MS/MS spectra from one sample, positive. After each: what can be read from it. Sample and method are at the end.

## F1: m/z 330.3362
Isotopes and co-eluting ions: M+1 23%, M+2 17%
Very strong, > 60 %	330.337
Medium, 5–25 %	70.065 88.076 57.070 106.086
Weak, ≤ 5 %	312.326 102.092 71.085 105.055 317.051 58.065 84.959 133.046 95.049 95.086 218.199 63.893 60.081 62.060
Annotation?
Composition C20H44NO2+; not identified further. RT = 9.9 min Collision energy 60.
Peaks: 330.337 precursor; 312.326 C20H42NO+ loss of H2O; 95.086 C7H11+; 71.085 C5H11+; 57.070 C4H9+

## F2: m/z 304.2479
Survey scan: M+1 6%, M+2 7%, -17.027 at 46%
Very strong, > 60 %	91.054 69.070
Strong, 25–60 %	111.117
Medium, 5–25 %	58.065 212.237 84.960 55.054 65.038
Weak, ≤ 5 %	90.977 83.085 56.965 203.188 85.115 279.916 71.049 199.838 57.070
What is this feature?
Composition C16H34NO4+; not identified further. Likely class: Carboxylic acids and derivatives. RT = 9.8 min Collision energy 60.
Peaks: 212.237 C14H30N+ loss of C2H4O4; 111.117 C8H15+; 91.054 C7H7+; 69.070 C5H9+; 65.038 C5H5+; 55.054 C4H7+

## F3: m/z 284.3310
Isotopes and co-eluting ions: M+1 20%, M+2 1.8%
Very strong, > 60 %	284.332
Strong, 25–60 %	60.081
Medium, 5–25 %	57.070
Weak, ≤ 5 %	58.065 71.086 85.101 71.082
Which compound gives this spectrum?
Ion C19H42N+, likely [M]+ of C19H42N; structure open. Likely class: Organonitrogen compounds. RT = 9.8 min Collision energy 60.
Peaks: 284.332 precursor; 71.086 C5H11+; 60.081 C3H10N+; 58.065 C3H8N+; 57.070 C4H9+
Ranked candidates for C19H42N [M]+: cetrimonium, CCCCCCCCCCCCCCCC[N+](C)(C)C, p=0.18; something else, p=0.82

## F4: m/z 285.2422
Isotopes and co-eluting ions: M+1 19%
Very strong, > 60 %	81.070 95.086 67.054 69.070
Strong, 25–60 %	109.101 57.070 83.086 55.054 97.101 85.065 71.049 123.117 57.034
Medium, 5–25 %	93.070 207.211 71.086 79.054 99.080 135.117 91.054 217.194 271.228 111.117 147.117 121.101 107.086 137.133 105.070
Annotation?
Composition C17H33O3+; not identified further. RT = 9.6 min Collision energy 60.
Peaks: 207.211 C15H27+ loss of C2H6O3; 147.117 C11H15+; 137.133 C10H17+; 135.117 C10H15+; 123.117 C9H15+; 121.101 C9H13+; 111.117 C8H15+; 109.101 C8H13+; 107.086 C8H11+; 105.070 C8H9+; 99.080 C6H11O+; 97.101 C7H13+; 95.086 C7H11+; 93.070 C7H9+; 91.054 C7H7+; 85.065 C5H9O+; 83.086 C6H11+; 81.070 C6H9+; 79.054 C6H7+; 71.086 C5H11+; 71.049 C4H7O+; 69.070 C5H9+; 67.054 C5H7+; 57.070 C4H9+; 57.034 C3H5O+; 55.054 C4H7+

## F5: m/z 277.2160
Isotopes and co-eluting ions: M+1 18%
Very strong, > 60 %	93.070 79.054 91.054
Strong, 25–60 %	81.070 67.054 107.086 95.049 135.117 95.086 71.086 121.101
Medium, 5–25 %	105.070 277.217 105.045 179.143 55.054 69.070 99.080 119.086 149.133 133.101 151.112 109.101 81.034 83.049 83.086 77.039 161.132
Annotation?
Composition C18H29O2+; not identified further. RT = 9.8 min Collision energy 60.
Peaks: 277.217 precursor; 179.143 C12H19O+ loss of C6H10O; 161.132 C12H17+; 151.112 C10H15O+; 149.133 C11H17+; 135.117 C10H15+; 133.101 C10H13+; 121.101 C9H13+; 119.086 C9H11+; 109.101 C8H13+; 107.086 C8H11+; 105.070 C8H9+; 99.080 C6H11O+; 95.086 C7H11+; 95.049 C6H7O+; 93.070 C7H9+; 91.054 C7H7+; 83.086 C6H11+; 83.049 C5H7O+; 81.070 C6H9+; 81.034 C5H5O+; 79.054 C6H7+; 77.039 C6H5+; 71.086 C5H11+; 69.070 C5H9+; 67.054 C5H7+; 55.054 C4H7+

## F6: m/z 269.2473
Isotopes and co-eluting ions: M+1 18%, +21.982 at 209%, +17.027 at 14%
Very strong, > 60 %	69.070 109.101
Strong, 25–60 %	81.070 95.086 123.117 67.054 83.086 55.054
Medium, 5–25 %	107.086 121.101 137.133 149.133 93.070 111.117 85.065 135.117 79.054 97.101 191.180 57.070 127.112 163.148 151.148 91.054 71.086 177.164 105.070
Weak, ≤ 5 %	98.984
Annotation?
Composition C17H33O2+; not identified further. RT = 9.5 min Collision energy 60.
Peaks: 191.180 C14H23+ loss of C3H10O2; 151.148 C11H19+; 137.133 C10H17+; 135.117 C10H15+; 127.112 C8H15O+; 123.117 C9H15+; 121.101 C9H13+; 111.117 C8H15+; 109.101 C8H13+; 107.086 C8H11+; 105.070 C8H9+; 97.101 C7H13+; 95.086 C7H11+; 93.070 C7H9+; 91.054 C7H7+; 85.065 C5H9O+; 83.086 C6H11+; 81.070 C6H9+; 79.054 C6H7+; 71.086 C5H11+; 69.070 C5H9+; 67.054 C5H7+; 57.070 C4H9+; 55.054 C4H7+

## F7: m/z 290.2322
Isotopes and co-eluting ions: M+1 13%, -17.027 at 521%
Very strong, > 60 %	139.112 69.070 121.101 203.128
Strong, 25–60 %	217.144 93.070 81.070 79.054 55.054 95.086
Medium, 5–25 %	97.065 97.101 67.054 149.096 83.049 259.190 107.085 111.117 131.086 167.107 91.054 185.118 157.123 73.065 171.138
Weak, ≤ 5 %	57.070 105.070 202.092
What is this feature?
Composition C15H32NO4+; not identified further. RT = 9.8 min Collision energy 60.
Peaks: 259.190 C14H27O4+ loss of CH5N; 217.144 C11H21O4+ loss of C4H11N; 203.128 C10H19O4+ loss of C5H13N; 171.138 C10H19O2+; 157.123 C9H17O2+; 149.096 C10H13O+; 139.112 C9H15O+; 131.086 C10H11+; 121.101 C9H13+; 111.117 C8H15+; 107.085 C8H11+; 105.070 C8H9+; 97.101 C7H13+; 97.065 C6H9O+; 95.086 C7H11+; 93.070 C7H9+; 91.054 C7H7+; 83.049 C5H7O+; 81.070 C6H9+; 79.054 C6H7+; 73.065 C4H9O+; 69.070 C5H9+; 67.054 C5H7+; 57.070 C4H9+; 55.054 C4H7+

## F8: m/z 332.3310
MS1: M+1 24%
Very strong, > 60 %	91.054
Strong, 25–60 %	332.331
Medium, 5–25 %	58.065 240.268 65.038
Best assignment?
Benzyl-dimethyl-tetradecylammonium, CCCCCCCCCCCCCC[N+](C)(C)Cc1ccccc1 or a close isomer (C23H42N, [M]+). Likely class: Benzene and substituted derivatives. RT = 9.6 min Collision energy 60.
Peaks: 332.331 precursor; 240.268 C16H34N+ loss of C7H8; 91.054 C7H7+; 65.038 C5H5+; 58.065 C3H8N+
Ranked candidates for C23H42N [M]+: Benzyl-dimethyl-tetradecylammonium, CCCCCCCCCCCCCC[N+](C)(C)Cc1ccccc1, p=0.95; something else, p=0.05

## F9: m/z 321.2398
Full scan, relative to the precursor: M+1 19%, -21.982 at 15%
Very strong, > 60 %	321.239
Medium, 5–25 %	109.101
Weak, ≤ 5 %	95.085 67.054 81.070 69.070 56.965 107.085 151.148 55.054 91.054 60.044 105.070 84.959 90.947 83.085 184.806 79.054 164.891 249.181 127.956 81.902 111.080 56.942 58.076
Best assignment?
Ion C18H34NaO3+, likely [M+Na]+ of C18H34O3; structure open. RT = 9.7 min Collision energy 60.
Peaks: 321.239 precursor; 151.148 C11H19+; 111.080 C7H11O+; 109.101 C8H13+; 107.085 C8H11+; 105.070 C8H9+; 95.085 C7H11+; 91.054 C7H7+; 83.085 C6H11+; 81.070 C6H9+; 79.054 C6H7+; 69.070 C5H9+; 67.054 C5H7+; 55.054 C4H7+
Ranked candidates for C18H34O3 [M+Na]+: FA 18:1+1O, CCCCCCCCC1OC1CCCCCCCC(=O)O, p=0.24; 12-Oxooctadecanoic acid, CCCCCCC(=O)CCCCCCCCCCC(=O)O, p=0.06; something else, p=0.70

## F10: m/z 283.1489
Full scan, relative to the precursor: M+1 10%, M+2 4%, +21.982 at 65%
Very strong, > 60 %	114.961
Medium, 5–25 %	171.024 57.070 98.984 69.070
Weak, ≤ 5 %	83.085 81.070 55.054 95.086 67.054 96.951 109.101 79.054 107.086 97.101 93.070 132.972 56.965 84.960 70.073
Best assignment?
Ion C12H28O3PS+, likely [M+H]+ of C12H27O3PS; structure open. RT = 9.8 min Collision energy 60.
Peaks: 171.024 C4H12O3PS+; 114.961 H4O3PS+; 69.070 C5H9+; 57.070 C4H9+
Ranked candidates for C12H27O3PS [M+H]+: CCCCOP(=S)(OCCCC)OCCCC, p=0.12; 1-[butoxy(butylsulfanyl)phosphoryl]oxybutane, CCCCOP(=O)(OCCCC)SCCCC, p=0.10; CC(C)COP(=O)(OCC(C)C)SCC(C)C, p=0.05; something else, p=0.73

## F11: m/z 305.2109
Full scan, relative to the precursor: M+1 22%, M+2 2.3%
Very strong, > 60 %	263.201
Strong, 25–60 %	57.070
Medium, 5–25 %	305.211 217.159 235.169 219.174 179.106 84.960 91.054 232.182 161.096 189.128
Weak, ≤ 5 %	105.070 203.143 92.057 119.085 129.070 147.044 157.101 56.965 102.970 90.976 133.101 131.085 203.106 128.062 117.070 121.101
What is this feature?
Composition C19H29O3+; not identified further. RT = 9.5 min Collision energy 60.
Peaks: 305.211 precursor; 263.201 C17H27O2+ loss of C2H2O; 235.169 C15H23O2+ loss of C4H6O; 219.174 C15H23O+ loss of C4H6O2; 217.159 C15H21O+ loss of C4H8O2; 203.143 C14H19O+; 189.128 C13H17O+; 179.106 C11H15O2+; 161.096 C11H13O+; 105.070 C8H9+; 91.054 C7H7+; 57.070 C4H9+

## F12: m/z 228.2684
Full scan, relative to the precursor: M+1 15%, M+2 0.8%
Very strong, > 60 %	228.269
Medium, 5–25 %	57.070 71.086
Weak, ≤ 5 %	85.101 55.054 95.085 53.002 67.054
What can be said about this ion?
Composition C15H34N+; not identified further. Likely class: Organonitrogen compounds. RT = 9.5 min Collision energy 60.
Peaks: 228.269 precursor; 85.101 C6H13+; 71.086 C5H11+; 57.070 C4H9+; 55.054 C4H7+

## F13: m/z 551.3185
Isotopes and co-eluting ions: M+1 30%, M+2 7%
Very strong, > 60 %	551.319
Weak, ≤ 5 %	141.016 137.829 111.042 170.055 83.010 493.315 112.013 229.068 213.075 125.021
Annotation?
Unassigned. RT = 9.9 min Collision energy 60.

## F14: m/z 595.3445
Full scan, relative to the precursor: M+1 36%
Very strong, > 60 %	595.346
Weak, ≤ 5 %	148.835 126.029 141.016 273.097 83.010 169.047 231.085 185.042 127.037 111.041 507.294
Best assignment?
No annotation. RT = 9.9 min Collision energy 60.

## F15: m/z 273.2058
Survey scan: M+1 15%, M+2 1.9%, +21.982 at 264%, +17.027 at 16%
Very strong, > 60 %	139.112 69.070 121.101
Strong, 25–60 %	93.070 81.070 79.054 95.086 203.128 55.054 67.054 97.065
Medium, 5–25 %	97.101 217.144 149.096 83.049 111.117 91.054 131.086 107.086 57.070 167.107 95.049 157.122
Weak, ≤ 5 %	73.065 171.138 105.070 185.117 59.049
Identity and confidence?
Ion C15H29O4+, likely [M+H]+ of C15H28O4; structure open. RT = 9.8 min Collision energy 60.
Peaks: 217.144 C11H21O4+ loss of C4H8; 203.128 C10H19O4+ loss of C5H10; 171.138 C10H19O2+; 157.122 C9H17O2+; 149.096 C10H13O+; 139.112 C9H15O+; 131.086 C10H11+; 121.101 C9H13+; 111.117 C8H15+; 107.086 C8H11+; 105.070 C8H9+; 97.101 C7H13+; 97.065 C6H9O+; 95.086 C7H11+; 95.049 C6H7O+; 93.070 C7H9+; 91.054 C7H7+; 83.049 C5H7O+; 81.070 C6H9+; 79.054 C6H7+; 73.065 C4H9O+; 69.070 C5H9+; 67.054 C5H7+; 57.070 C4H9+; 55.054 C4H7+
Ranked candidates for C15H28O4 [M+H]+: 10-O-butyl 1-O-methyl decanedioate, CCCCOC(=O)CCCCCCCCC(=O)OC, p=0.48; something else, p=0.52

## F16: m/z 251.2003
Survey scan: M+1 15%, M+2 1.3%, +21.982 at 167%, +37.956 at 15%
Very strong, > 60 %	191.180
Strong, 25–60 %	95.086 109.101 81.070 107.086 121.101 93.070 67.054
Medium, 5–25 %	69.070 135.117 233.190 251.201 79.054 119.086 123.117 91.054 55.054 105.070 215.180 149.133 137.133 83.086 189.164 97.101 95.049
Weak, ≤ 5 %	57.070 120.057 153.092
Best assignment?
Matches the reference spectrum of Sclareolide. Formula C16H26O2, ion [M+H]+, structure CC1(C)CCCC2(C)C1CCC1(C)OC(=O)CC12. No standard was run, so an isomer is possible. (Organoheterocyclic compounds > Naphthofurans). RT = 9.5 min Collision energy 60.
Peaks: 251.201 precursor; 233.190 C16H25O+ loss of H2O; 215.180 C16H23+ loss of 2 H2O; 191.180 C14H23+ loss of C2H4O2; 189.164 C14H21+ loss of C2H6O2; 153.092 C9H13O2+ loss of C7H14; 149.133 C11H17+; 137.133 C10H17+; 135.117 C10H15+; 123.117 C9H15+; 121.101 C9H13+; 119.086 C9H11+; 109.101 C8H13+; 107.086 C8H11+; 105.070 C8H9+; 97.101 C7H13+; 95.086 C7H11+; 93.070 C7H9+; 91.054 C7H7+; 83.086 C6H11+; 81.070 C6H9+; 79.054 C6H7+; 69.070 C5H9+; 67.054 C5H7+; 57.070 C4H9+; 55.054 C4H7+

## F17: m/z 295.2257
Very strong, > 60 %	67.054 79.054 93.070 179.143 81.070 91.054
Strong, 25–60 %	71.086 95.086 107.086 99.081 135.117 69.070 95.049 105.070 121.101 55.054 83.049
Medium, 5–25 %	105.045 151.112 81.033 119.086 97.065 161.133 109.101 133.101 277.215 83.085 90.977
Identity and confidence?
Ion C18H31O3+, likely [M+H]+ of C18H30O3; structure open. RT = 9.8 min Collision energy 60.
Peaks: 179.143 C12H19O+; 161.133 C12H17+; 151.112 C10H15O+; 135.117 C10H15+; 133.101 C10H13+; 121.101 C9H13+; 119.086 C9H11+; 109.101 C8H13+; 107.086 C8H11+; 105.070 C8H9+; 99.081 C6H11O+; 97.065 C6H9O+; 95.086 C7H11+; 95.049 C6H7O+; 93.070 C7H9+; 91.054 C7H7+; 83.085 C6H11+; 83.049 C5H7O+; 81.070 C6H9+; 81.033 C5H5O+; 79.054 C6H7+; 71.086 C5H11+; 69.070 C5H9+; 67.054 C5H7+; 55.054 C4H7+

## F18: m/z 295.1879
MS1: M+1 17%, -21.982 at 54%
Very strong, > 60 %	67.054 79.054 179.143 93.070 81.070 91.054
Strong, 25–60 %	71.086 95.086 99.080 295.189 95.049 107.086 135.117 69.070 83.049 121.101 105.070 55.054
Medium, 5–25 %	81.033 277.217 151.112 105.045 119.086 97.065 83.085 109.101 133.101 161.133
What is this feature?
Ion C15H28NaO4+, likely [M+Na]+ of C15H28O4; structure open. Likely class: Fatty Acyls. Another ion of the same compound would help confirm this. RT = 9.8 min Collision energy 60.
Peaks: 295.189 precursor; 179.143 C12H19O+; 161.133 C12H17+; 151.112 C10H15O+; 135.117 C10H15+; 133.101 C10H13+; 121.101 C9H13+; 119.086 C9H11+; 109.101 C8H13+; 107.086 C8H11+; 105.070 C8H9+; 99.080 C6H11O+; 97.065 C6H9O+; 95.086 C7H11+; 95.049 C6H7O+; 93.070 C7H9+; 91.054 C7H7+; 83.085 C6H11+; 83.049 C5H7O+; 81.070 C6H9+; 81.033 C5H5O+; 79.054 C6H7+; 71.086 C5H11+; 69.070 C5H9+; 67.054 C5H7+; 55.054 C4H7+

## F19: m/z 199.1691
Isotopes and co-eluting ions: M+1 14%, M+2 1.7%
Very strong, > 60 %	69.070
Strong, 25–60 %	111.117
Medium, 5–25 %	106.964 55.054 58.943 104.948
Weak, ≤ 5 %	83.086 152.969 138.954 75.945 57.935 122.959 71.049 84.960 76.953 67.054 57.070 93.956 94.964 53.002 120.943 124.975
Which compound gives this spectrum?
Composition C12H23O2+; not identified further. RT = 9.8 min Collision energy 60.
Peaks: 111.117 C8H15+ loss of C4H8O2; 83.086 C6H11+; 69.070 C5H9+; 55.054 C4H7+

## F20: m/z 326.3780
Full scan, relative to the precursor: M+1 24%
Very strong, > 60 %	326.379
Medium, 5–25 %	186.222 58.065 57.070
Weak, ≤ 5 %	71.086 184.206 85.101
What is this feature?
Composition C22H48N+; not identified further. Likely class: Organonitrogen compounds. RT = 9.8 min Collision energy 60.
Peaks: 326.379 precursor; 186.222 C12H28N+; 184.206 C12H26N+; 85.101 C6H13+; 71.086 C5H11+; 58.065 C3H8N+; 57.070 C4H9+

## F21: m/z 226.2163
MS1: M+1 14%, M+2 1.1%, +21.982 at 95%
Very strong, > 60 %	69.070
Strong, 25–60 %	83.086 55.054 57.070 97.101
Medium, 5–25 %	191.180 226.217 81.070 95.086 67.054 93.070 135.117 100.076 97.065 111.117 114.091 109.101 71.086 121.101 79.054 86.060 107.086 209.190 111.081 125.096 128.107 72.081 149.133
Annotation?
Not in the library, but it fragments like FA 18:1 amide offset by -56.0626 = -C4H8. Formula C14H27NO, [M+H]+. Probably C4H8 fewer (shorter chain); the site is not known. RT = 9.8 min Collision energy 60.
Peaks: 226.217 precursor; 209.190 C14H25O+ loss of NH3; 191.180 C14H23+ loss of H2O + NH3; 149.133 C11H17+ loss of C3H11NO; 128.107 C7H14NO+ loss of C7H14; 125.096 C8H13O+; 121.101 C9H13+; 114.091 C6H12NO+; 111.117 C8H15+; 111.081 C7H11O+; 109.101 C8H13+; 107.086 C8H11+; 100.076 C5H10NO+; 97.101 C7H13+; 97.065 C6H9O+; 95.086 C7H11+; 93.070 C7H9+; 86.060 C4H8NO+; 83.086 C6H11+; 81.070 C6H9+; 79.054 C6H7+; 72.081 C4H10N+; 71.086 C5H11+; 69.070 C5H9+; 67.054 C5H7+; 57.070 C4H9+; 55.054 C4H7+

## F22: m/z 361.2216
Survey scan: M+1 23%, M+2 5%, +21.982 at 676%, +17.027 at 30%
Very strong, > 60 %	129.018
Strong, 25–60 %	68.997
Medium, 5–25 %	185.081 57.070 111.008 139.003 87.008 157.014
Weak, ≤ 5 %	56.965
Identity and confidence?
Neutral formula C18H32O7 ([M+H]+); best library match Tributyl citrate, SMILES C(C(=O)OCCCC)C(O)(CC(=O)OCCCC)C(=O)OCCCC. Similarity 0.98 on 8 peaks. RT = 9.6 min Collision energy 60.
Peaks: 185.081 C9H13O4+; 157.014 C6H5O5+; 129.018 C5H5O4+; 111.008 C5H3O3+; 87.008 C3H3O3+; 68.997 C3HO2+; 57.070 C4H9+

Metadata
MS platform: Thermo Q Exactive Orbitrap
Run type: pooled QC
Method: positive mode, data-dependent top5 MS2
This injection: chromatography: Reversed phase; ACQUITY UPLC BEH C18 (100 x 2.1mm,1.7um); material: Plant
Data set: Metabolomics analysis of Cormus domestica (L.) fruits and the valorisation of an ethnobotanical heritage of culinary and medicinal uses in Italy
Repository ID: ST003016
